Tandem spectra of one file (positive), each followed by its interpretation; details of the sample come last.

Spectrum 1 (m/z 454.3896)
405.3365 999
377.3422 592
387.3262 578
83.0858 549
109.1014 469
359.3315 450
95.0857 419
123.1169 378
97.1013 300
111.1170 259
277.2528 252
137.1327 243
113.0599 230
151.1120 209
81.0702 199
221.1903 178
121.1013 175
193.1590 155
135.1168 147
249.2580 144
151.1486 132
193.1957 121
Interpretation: The ion is C27H52NO4+. Retention time: 11.7 min.
Fragment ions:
- 81.0702: C6H9+
- 83.0858: C6H11+
- 95.0857: C7H11+
- 97.1013: C7H13+
- 109.1014: C8H13+
- 111.1170: C8H15+
- 113.0599: C6H9O2+
- 137.1327: C10H17+
- 151.1486: C11H19+
- 193.1590: C13H21O+
- 193.1957: C14H25+
- 221.1903: C15H25O+
- 249.2580: C18H33+
- 277.2528: C19H33O+
- 359.3315: C25H43O+ (loss of C2H9NO3)
- 377.3422: C25H45O2+ (loss of C2H7NO2)
- 387.3262: C26H43O2+ (loss of CH9NO2)
- 405.3365: C26H45O3+ (loss of CH7NO)

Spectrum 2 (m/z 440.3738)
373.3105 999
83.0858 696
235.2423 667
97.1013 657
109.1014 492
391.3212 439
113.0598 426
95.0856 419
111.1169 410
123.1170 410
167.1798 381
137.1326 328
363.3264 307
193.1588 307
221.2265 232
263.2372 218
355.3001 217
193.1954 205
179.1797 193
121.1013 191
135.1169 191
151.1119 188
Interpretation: The ion is C26H50NO4+. Retention time: 11.5 min.
Fragment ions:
- 83.0858: C6H11+
- 95.0856: C7H11+
- 97.1013: C7H13+
- 109.1014: C8H13+
- 111.1169: C8H15+
- 113.0598: C6H9O2+
- 137.1326: C10H17+
- 167.1798: C12H23+
- 179.1797: C13H23+
- 193.1588: C13H21O+
- 193.1954: C14H25+
- 221.2265: C16H29+
- 235.2423: C17H31+
- 263.2372: C18H31O+
- 355.3001: C25H39O+ (loss of CH11NO3)
- 363.3264: C24H43O2+ (loss of C2H7NO2)
- 373.3105: C25H41O2+ (loss of CH9NO2)
- 391.3212: C25H43O3+ (loss of CH7NO)

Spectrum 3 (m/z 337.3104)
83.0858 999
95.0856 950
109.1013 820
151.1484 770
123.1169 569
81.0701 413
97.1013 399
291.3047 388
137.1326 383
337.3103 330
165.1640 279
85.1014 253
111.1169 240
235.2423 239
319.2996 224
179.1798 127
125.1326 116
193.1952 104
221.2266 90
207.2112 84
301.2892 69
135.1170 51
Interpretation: The ion is C22H41O2+. Retention time: 11.5 min.
Fragment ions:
- 81.0701: C6H9+
- 83.0858: C6H11+
- 85.1014: C6H13+
- 95.0856: C7H11+
- 97.1013: C7H13+
- 109.1013: C8H13+
- 111.1169: C8H15+
- 125.1326: C9H17+
- 137.1326: C10H17+
- 151.1484: C11H19+
- 165.1640: C12H21+
- 179.1798: C13H23+
- 193.1952: C14H25+
- 207.2112: C15H27+
- 221.2266: C16H29+
- 235.2423: C17H31+
- 291.3047: C21H39+ (loss of CH2O2)
- 301.2892: C22H37+ (loss of 2 H2O)
- 319.2996: C22H39O+ (loss of H2O)
- 337.3103: C22H41O2+ (precursor)

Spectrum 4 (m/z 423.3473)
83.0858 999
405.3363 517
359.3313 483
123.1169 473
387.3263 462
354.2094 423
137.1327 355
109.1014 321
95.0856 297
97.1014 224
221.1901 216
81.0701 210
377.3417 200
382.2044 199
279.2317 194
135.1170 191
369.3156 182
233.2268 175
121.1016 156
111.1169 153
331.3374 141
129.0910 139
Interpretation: The ion is C26H47O4+. Retention time: 11.2 min.
Fragment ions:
- 81.0701: C6H9+
- 83.0858: C6H11+
- 95.0856: C7H11+
- 97.1014: C7H13+
- 109.1014: C8H13+
- 111.1169: C8H15+
- 129.0910: C7H13O2+
- 137.1327: C10H17+
- 221.1901: C15H25O+
- 233.2268: C17H29+
- 279.2317: C18H31O2+
- 331.3374: C24H43+ (loss of C2H4O4)
- 359.3313: C25H43O+ (loss of CH2O2 + H2O)
- 369.3156: C26H41O+ (loss of 3 H2O)
- 377.3417: C25H45O2+ (loss of CH2O2)
- 387.3263: C26H43O2+ (loss of 2 H2O)
- 405.3363: C26H45O3+ (loss of H2O)

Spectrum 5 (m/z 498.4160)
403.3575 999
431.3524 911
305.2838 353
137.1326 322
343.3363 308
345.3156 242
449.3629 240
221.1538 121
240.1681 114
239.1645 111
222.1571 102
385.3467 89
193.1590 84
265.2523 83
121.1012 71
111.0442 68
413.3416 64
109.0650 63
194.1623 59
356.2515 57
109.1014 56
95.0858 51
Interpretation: Likely formula C29H52O5 ([M+NH4]+, ion C29H56NO5+). Retention time: 11.6 min.
Fragment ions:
- 95.0858: C7H11+
- 109.0650: C7H9O+
- 109.1014: C8H13+
- 111.0442: C6H7O2+
- 137.1326: C10H17+
- 193.1590: C13H21O+
- 221.1538: C14H21O2+
- 239.1645: C14H23O3+
- 265.2523: C18H33O+
- 305.2838: C21H37O+
- 385.3467: C27H45O+
- 403.3575: C27H47O2+ (loss of C2H9NO3)
- 413.3416: C28H45O2+ (loss of CH11NO3)
- 431.3524: C28H47O3+ (loss of CH9NO2)
- 449.3629: C28H49O4+ (loss of CH7NO)

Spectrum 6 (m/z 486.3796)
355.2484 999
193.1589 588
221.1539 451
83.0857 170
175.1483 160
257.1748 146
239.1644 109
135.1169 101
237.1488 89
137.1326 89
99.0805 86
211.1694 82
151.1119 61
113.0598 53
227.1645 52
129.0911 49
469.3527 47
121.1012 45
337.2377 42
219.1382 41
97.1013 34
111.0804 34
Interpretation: The ion is C27H52NO6+. Retention time: 11.2 min.
Fragment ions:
- 83.0857: C6H11+
- 99.0805: C6H11O+
- 113.0598: C6H9O2+
- 129.0911: C7H13O2+
- 137.1326: C10H17+
- 175.1483: C13H19+
- 193.1589: C13H21O+
- 211.1694: C13H23O2+
- 219.1382: C14H19O2+
- 221.1539: C14H21O2+
- 227.1645: C13H23O3+
- 237.1488: C14H21O3+
- 239.1644: C14H23O3+
- 257.1748: C14H25O4+
- 355.2484: C20H35O5+
- 469.3527: C27H49O6+ (loss of NH3)

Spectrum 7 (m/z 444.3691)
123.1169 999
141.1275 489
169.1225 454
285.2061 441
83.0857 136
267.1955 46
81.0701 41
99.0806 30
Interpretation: Tentative composition C25H50NO5+. Retention time: 11.4 min.
Fragment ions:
- 81.0701: C6H9+
- 83.0857: C6H11+
- 141.1275: C9H17O+
- 169.1225: C10H17O2+
- 285.2061: C16H29O4+

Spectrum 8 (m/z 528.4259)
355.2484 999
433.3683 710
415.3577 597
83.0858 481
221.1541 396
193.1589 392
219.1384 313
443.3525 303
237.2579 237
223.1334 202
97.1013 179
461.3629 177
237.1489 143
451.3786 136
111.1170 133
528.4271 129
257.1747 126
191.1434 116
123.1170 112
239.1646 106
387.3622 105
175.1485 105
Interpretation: The ion is C30H58NO6+. Retention time: 11.5 min.
Fragment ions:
- 83.0858: C6H11+
- 97.1013: C7H13+
- 111.1170: C8H15+
- 175.1485: C13H19+
- 191.1434: C13H19O+
- 193.1589: C13H21O+
- 219.1384: C14H19O2+
- 221.1541: C14H21O2+
- 223.1334: C13H19O3+
- 237.1489: C14H21O3+
- 237.2579: C17H33+
- 239.1646: C14H23O3+
- 257.1747: C14H25O4+
- 355.2484: C20H35O5+
- 387.3622: C27H47O+
- 415.3577: C28H47O2+
- 433.3683: C28H49O3+ (loss of C2H9NO3)
- 443.3525: C29H47O3+ (loss of CH11NO3)
- 451.3786: C28H51O4+ (loss of C2H7NO2)
- 461.3629: C29H49O4+ (loss of CH9NO2)
- 528.4271: C30H58NO6+ (precursor)

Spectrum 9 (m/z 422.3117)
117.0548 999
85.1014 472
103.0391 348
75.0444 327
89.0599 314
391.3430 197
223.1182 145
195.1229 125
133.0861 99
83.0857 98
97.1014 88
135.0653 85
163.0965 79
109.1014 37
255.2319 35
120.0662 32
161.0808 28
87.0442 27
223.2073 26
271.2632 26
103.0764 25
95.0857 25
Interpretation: Likely formula C21H40O7 ([M+NH4]+, ion C21H44NO7+). Retention time: 11.3 min.
Candidates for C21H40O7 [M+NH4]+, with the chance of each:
- CCCCCCCCCCCC(=O)OCCOCCOCCOCC(=O)OC 14%
- other 86%
Fragment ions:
- 75.0444: C3H7O2+
- 83.0857: C6H11+
- 85.1014: C6H13+
- 89.0599: C4H9O2+
- 97.1014: C7H13+
- 103.0391: C4H7O3+
- 117.0548: C5H9O3+
- 133.0861: C6H13O3+
- 135.0653: C5H11O4+
- 163.0965: C7H15O4+
- 195.1229: C8H19O5+
- 223.1182: C9H19O6+

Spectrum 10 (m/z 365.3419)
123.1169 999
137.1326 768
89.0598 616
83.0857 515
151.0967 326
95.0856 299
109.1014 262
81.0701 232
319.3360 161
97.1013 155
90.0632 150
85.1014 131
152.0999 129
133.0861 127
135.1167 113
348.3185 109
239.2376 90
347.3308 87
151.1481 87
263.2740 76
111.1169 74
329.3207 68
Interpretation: The ion is C24H45O2+. Retention time: 11.4 min.
Fragment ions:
- 81.0701: C6H9+
- 83.0857: C6H11+
- 85.1014: C6H13+
- 95.0856: C7H11+
- 97.1013: C7H13+
- 109.1014: C8H13+
- 111.1169: C8H15+
- 137.1326: C10H17+
- 151.1481: C11H19+
- 239.2376: C16H31O+
- 263.2740: C19H35+
- 319.3360: C23H43+ (loss of CH2O2)
- 329.3207: C24H41+ (loss of 2 H2O)
- 347.3308: C24H43O+ (loss of H2O)

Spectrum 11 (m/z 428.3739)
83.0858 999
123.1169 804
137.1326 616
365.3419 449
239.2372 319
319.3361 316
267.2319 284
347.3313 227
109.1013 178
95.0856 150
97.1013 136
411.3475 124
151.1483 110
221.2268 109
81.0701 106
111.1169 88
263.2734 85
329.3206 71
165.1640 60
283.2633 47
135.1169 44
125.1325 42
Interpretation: The ion is C25H50NO4+. Retention time: 11.3 min.
Fragment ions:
- 81.0701: C6H9+
- 83.0858: C6H11+
- 95.0856: C7H11+
- 97.1013: C7H13+
- 109.1013: C8H13+
- 111.1169: C8H15+
- 125.1325: C9H17+
- 137.1326: C10H17+
- 151.1483: C11H19+
- 165.1640: C12H21+
- 221.2268: C16H29+
- 239.2372: C16H31O+
- 263.2734: C19H35+
- 267.2319: C17H31O2+
- 283.2633: C18H35O2+
- 319.3361: C23H43+
- 329.3206: C24H41+ (loss of CH9NO4)
- 347.3313: C24H43O+ (loss of CH7NO3)
- 365.3419: C24H45O2+ (loss of CH5NO2)
- 411.3475: C25H47O4+ (loss of NH3)

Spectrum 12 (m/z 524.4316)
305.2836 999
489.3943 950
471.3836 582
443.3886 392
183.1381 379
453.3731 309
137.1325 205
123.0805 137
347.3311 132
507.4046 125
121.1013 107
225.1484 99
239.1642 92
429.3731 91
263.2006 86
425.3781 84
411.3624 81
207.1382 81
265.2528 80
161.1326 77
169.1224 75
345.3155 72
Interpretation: Likely formula C31H54O5 ([M+NH4]+, ion C31H58NO5+). Retention time: 11.4 min.
Fragment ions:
- 123.0805: C8H11O+
- 137.1325: C10H17+
- 161.1326: C12H17+
- 169.1224: C10H17O2+
- 183.1381: C11H19O2+
- 207.1382: C13H19O2+
- 225.1484: C13H21O3+
- 239.1642: C14H23O3+
- 263.2006: C17H27O2+
- 265.2528: C18H33O+
- 305.2836: C21H37O+
- 345.3155: C24H41O+
- 347.3311: C24H43O+
- 411.3624: C29H47O+
- 425.3781: C30H49O+ (loss of CH9NO4)
- 429.3731: C29H49O2+ (loss of C2H9NO3)
- 443.3886: C30H51O2+ (loss of CH7NO3)
- 453.3731: C31H49O2+ (loss of H9NO3)
- 471.3836: C31H51O3+ (loss of 2 H2O + NH3)
- 489.3943: C31H53O4+ (loss of H2O + NH3)
- 507.4046: C31H55O5+ (loss of NH3)

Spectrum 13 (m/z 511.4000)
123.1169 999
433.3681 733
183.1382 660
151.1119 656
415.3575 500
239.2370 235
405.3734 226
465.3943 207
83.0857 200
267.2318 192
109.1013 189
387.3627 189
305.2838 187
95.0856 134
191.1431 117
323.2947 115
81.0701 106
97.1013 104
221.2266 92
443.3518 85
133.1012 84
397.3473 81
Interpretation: Likely formula C30H54O6 ([M+H]+, ion C30H55O6+). Retention time: 11.5 min.
Fragment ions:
- 81.0701: C6H9+
- 83.0857: C6H11+
- 95.0856: C7H11+
- 97.1013: C7H13+
- 109.1013: C8H13+
- 133.1012: C10H13+
- 183.1382: C11H19O2+
- 191.1431: C13H19O+
- 221.2266: C16H29+
- 239.2370: C16H31O+
- 267.2318: C17H31O2+
- 305.2838: C21H37O+
- 323.2947: C21H39O2+
- 387.3627: C27H47O+
- 397.3473: C28H45O+
- 405.3734: C27H49O2+
- 415.3575: C28H47O2+ (loss of C2H8O4)
- 433.3681: C28H49O3+ (loss of C2H6O3)
- 443.3518: C29H47O3+ (loss of CH8O3)
- 465.3943: C29H53O4+ (loss of CH2O2)

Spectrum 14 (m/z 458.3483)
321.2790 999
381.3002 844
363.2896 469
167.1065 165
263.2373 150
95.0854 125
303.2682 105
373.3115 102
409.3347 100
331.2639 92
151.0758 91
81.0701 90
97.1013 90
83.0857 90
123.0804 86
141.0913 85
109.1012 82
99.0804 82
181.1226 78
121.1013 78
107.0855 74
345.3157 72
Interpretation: Likely formula C25H44O6 ([M+NH4]+, ion C25H48NO6+). Retention time: 11.5 min.
Fragment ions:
- 81.0701: C6H9+
- 83.0857: C6H11+
- 95.0854: C7H11+
- 97.1013: C7H13+
- 99.0804: C6H11O+
- 107.0855: C8H11+
- 109.1012: C8H13+
- 123.0804: C8H11O+
- 141.0913: C8H13O2+
- 151.0758: C9H11O2+
- 167.1065: C10H15O2+
- 181.1226: C11H17O2+
- 263.2373: C18H31O+
- 321.2790: C21H37O2+
- 331.2639: C22H35O2+
- 345.3157: C24H41O+
- 363.2896: C23H39O3+ (loss of C2H9NO3)
- 381.3002: C23H41O4+ (loss of C2H7NO2)

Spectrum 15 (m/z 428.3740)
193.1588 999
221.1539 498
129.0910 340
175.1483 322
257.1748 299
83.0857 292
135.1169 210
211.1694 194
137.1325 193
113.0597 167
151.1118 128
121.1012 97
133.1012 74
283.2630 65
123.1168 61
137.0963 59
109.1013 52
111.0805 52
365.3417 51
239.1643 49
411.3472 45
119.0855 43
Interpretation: The ion is C25H50NO4+. Retention time: 11.7 min.
Fragment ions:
- 83.0857: C6H11+
- 109.1013: C8H13+
- 111.0805: C7H11O+
- 113.0597: C6H9O2+
- 119.0855: C9H11+
- 129.0910: C7H13O2+
- 133.1012: C10H13+
- 137.0963: C9H13O+
- 137.1325: C10H17+
- 175.1483: C13H19+
- 193.1588: C13H21O+
- 211.1694: C13H23O2+
- 221.1539: C14H21O2+
- 257.1748: C14H25O4+
- 283.2630: C18H35O2+
- 365.3417: C24H45O2+ (loss of CH5NO2)
- 411.3472: C25H47O4+ (loss of NH3)

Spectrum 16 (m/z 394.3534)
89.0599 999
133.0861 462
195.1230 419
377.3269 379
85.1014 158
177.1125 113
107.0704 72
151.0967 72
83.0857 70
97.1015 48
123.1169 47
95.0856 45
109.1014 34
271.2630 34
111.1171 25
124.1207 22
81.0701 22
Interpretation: Likely formula C21H44O5 ([M+NH4]+, ion C21H48NO5+). Retention time: 11.1 min.
Candidates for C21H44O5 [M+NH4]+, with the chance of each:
- 2-[2-[2-(2-tridecoxyethoxy)ethoxy]ethoxy]ethanol, CCCCCCCCCCCCCOCCOCCOCCOCCO 30%
- 2-[2-[2-[2-(11-methyldodecoxy)ethoxy]ethoxy]ethoxy]ethanol, CC(C)CCCCCCCCCCOCCOCCOCCOCCO 5%
- other 65%
Fragment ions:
- 83.0857: C6H11+
- 85.1014: C6H13+
- 95.0856: C7H11+
- 97.1015: C7H13+
- 107.0704: C4H11O3+
- 195.1230: C8H19O5+
- 377.3269: C21H45O5+ (loss of NH3)

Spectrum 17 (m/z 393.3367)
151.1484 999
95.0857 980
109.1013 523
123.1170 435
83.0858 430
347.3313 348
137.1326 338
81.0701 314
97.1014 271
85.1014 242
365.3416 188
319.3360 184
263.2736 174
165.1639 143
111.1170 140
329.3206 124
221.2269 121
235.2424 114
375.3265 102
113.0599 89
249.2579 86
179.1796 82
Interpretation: The ion is C25H45O3+. Retention time: 11.2 min.
Fragment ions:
- 81.0701: C6H9+
- 83.0858: C6H11+
- 85.1014: C6H13+
- 95.0857: C7H11+
- 97.1014: C7H13+
- 109.1013: C8H13+
- 111.1170: C8H15+
- 113.0599: C6H9O2+
- 137.1326: C10H17+
- 151.1484: C11H19+
- 165.1639: C12H21+
- 179.1796: C13H23+
- 221.2269: C16H29+
- 235.2424: C17H31+
- 249.2579: C18H33+
- 263.2736: C19H35+
- 319.3360: C23H43+ (loss of C2H2O3)
- 329.3206: C24H41+ (loss of CH2O2 + H2O)
- 347.3313: C24H43O+ (loss of CH2O2)
- 365.3416: C24H45O2+ (loss of CO)
- 375.3265: C25H43O2+ (loss of H2O)

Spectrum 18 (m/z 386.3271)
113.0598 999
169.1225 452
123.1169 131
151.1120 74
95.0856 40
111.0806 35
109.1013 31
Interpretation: Tentative composition C22H44NO4+. Retention time: 11.4 min.
Fragment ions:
- 113.0598: C6H9O2+
- 169.1225: C10H17O2+

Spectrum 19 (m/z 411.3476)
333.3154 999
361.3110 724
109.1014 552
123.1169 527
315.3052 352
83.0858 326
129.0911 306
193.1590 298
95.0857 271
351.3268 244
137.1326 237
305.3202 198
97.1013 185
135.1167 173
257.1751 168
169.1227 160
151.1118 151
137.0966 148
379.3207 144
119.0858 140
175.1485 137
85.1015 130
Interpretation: Likely formula C25H46O4 ([M+H]+, ion C25H47O4+). Retention time: 11.6 min.
Fragment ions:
- 83.0858: C6H11+
- 85.1015: C6H13+
- 95.0857: C7H11+
- 97.1013: C7H13+
- 109.1014: C8H13+
- 119.0858: C9H11+
- 129.0911: C7H13O2+
- 137.0966: C9H13O+
- 137.1326: C10H17+
- 169.1227: C10H17O2+
- 175.1485: C13H19+
- 193.1590: C13H21O+
- 257.1751: C14H25O4+
- 305.3202: C22H41+
- 315.3052: C23H39+ (loss of C2H8O4)
- 333.3154: C23H41O+ (loss of C2H6O3)
- 351.3268: C23H43O2+ (loss of C2H4O2)
- 361.3110: C24H41O2+ (loss of CH6O2)
- 379.3207: C24H43O3+ (loss of CH4O)

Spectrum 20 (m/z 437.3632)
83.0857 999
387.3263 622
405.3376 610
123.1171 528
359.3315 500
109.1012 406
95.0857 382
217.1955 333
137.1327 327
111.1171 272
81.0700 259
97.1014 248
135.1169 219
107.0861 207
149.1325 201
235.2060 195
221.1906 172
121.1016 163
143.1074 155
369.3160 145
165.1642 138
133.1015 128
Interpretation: The ion is C27H49O4+. Retention time: 11.6 min.
Fragment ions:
- 81.0700: C6H9+
- 83.0857: C6H11+
- 95.0857: C7H11+
- 97.1014: C7H13+
- 107.0861: C8H11+
- 109.1012: C8H13+
- 111.1171: C8H15+
- 133.1015: C10H13+
- 137.1327: C10H17+
- 143.1074: C8H15O2+
- 149.1325: C11H17+
- 165.1642: C12H21+
- 217.1955: C16H25+
- 221.1906: C15H25O+
- 235.2060: C16H27O+
- 359.3315: C25H43O+ (loss of C2H6O3)
- 369.3160: C26H41O+ (loss of CH8O3)
- 387.3263: C26H43O2+ (loss of CH6O2)
- 405.3376: C26H45O3+ (loss of CH4O)

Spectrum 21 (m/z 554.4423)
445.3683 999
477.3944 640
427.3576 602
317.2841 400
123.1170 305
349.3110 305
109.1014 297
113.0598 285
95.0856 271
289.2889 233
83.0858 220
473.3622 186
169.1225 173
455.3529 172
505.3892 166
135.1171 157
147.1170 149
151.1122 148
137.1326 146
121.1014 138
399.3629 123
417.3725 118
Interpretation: Tentative composition C32H60NO6+. Retention time: 11.7 min.
Fragment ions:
- 83.0858: C6H11+
- 95.0856: C7H11+
- 109.1014: C8H13+
- 113.0598: C6H9O2+
- 137.1326: C10H17+
- 147.1170: C11H15+
- 169.1225: C10H17O2+
- 289.2889: C21H37+
- 317.2841: C22H37O+
- 349.3110: C23H41O2+
- 417.3725: C28H49O2+
- 427.3576: C29H47O2+
- 445.3683: C29H49O3+
- 455.3529: C30H47O3+ (loss of C2H13NO3)
- 473.3622: C30H49O4+ (loss of C2H11NO2)
- 477.3944: C30H53O4+ (loss of C2H7NO2)
- 505.3892: C31H53O5+ (loss of CH7NO)

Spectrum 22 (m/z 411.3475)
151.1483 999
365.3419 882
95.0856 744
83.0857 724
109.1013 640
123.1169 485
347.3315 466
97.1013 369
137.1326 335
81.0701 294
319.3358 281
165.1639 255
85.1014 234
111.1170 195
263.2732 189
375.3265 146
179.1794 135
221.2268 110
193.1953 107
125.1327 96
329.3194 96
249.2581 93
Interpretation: Likely formula C25H46O4 ([M+H]+, ion C25H47O4+). Retention time: 11.2 min.
Fragment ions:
- 81.0701: C6H9+
- 83.0857: C6H11+
- 85.1014: C6H13+
- 95.0856: C7H11+
- 97.1013: C7H13+
- 109.1013: C8H13+
- 111.1170: C8H15+
- 125.1327: C9H17+
- 137.1326: C10H17+
- 151.1483: C11H19+
- 165.1639: C12H21+
- 179.1794: C13H23+
- 193.1953: C14H25+
- 221.2268: C16H29+
- 249.2581: C18H33+
- 263.2732: C19H35+
- 319.3358: C23H43+ (loss of C2H4O4)
- 329.3194: C24H41+ (loss of CH6O4)
- 347.3315: C24H43O+ (loss of CH2O2 + H2O)
- 365.3419: C24H45O2+ (loss of CH2O2)
- 375.3265: C25H43O2+ (loss of 2 H2O)

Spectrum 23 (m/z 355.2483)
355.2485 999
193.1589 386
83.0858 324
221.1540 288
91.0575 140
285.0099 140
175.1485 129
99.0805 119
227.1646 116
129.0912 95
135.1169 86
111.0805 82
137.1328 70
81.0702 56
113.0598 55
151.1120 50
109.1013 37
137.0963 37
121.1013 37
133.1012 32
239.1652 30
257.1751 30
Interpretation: The ion is C20H35O5+. Retention time: 11.5 min.
Fragment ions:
- 81.0702: C6H9+
- 83.0858: C6H11+
- 99.0805: C6H11O+
- 109.1013: C8H13+
- 111.0805: C7H11O+
- 113.0598: C6H9O2+
- 129.0912: C7H13O2+
- 133.1012: C10H13+
- 137.0963: C9H13O+
- 137.1328: C10H17+
- 175.1485: C13H19+
- 193.1589: C13H21O+
- 221.1540: C14H21O2+
- 227.1646: C13H23O3+
- 239.1652: C14H23O3+
- 257.1751: C14H25O4+ (loss of C6H10O)
- 355.2485: C20H35O5+ (precursor)

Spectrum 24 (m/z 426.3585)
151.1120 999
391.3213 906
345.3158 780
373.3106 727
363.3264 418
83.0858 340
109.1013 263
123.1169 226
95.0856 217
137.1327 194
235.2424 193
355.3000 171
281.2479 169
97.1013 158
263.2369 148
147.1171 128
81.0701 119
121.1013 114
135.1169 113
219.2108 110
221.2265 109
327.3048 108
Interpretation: The ion is C25H48NO4+. Retention time: 11.2 min.
Fragment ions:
- 81.0701: C6H9+
- 83.0858: C6H11+
- 95.0856: C7H11+
- 97.1013: C7H13+
- 109.1013: C8H13+
- 137.1327: C10H17+
- 147.1171: C11H15+
- 219.2108: C16H27+
- 221.2265: C16H29+
- 235.2424: C17H31+
- 263.2369: C18H31O+
- 281.2479: C18H33O2+
- 327.3048: C24H39+ (loss of CH9NO4)
- 345.3158: C24H41O+ (loss of CH7NO3)
- 355.3000: C25H39O+ (loss of H9NO3)
- 363.3264: C24H43O2+ (loss of CH5NO2)
- 373.3106: C25H41O2+ (loss of 2 H2O + NH3)
- 391.3213: C25H43O3+ (loss of H2O + NH3)

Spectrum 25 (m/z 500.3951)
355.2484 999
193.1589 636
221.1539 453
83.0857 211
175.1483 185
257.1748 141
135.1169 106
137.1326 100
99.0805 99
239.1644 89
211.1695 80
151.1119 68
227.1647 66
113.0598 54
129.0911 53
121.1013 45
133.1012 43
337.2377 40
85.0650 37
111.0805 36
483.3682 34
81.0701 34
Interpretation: The ion is C28H54NO6+. Retention time: 11.3 min.
Fragment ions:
- 83.0857: C6H11+
- 99.0805: C6H11O+
- 113.0598: C6H9O2+
- 129.0911: C7H13O2+
- 133.1012: C10H13+
- 137.1326: C10H17+
- 175.1483: C13H19+
- 193.1589: C13H21O+
- 211.1695: C13H23O2+
- 221.1539: C14H21O2+
- 227.1647: C13H23O3+
- 239.1644: C14H23O3+
- 257.1748: C14H25O4+
- 355.2484: C20H35O5+

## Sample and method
Source given for the study: environmental samples
Acquired on: Q Exactive
Preparation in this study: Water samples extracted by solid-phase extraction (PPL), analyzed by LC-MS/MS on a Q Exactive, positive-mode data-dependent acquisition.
Extract: solid-phase extraction (PPL)
Setting: coral reef, Moorea
Material: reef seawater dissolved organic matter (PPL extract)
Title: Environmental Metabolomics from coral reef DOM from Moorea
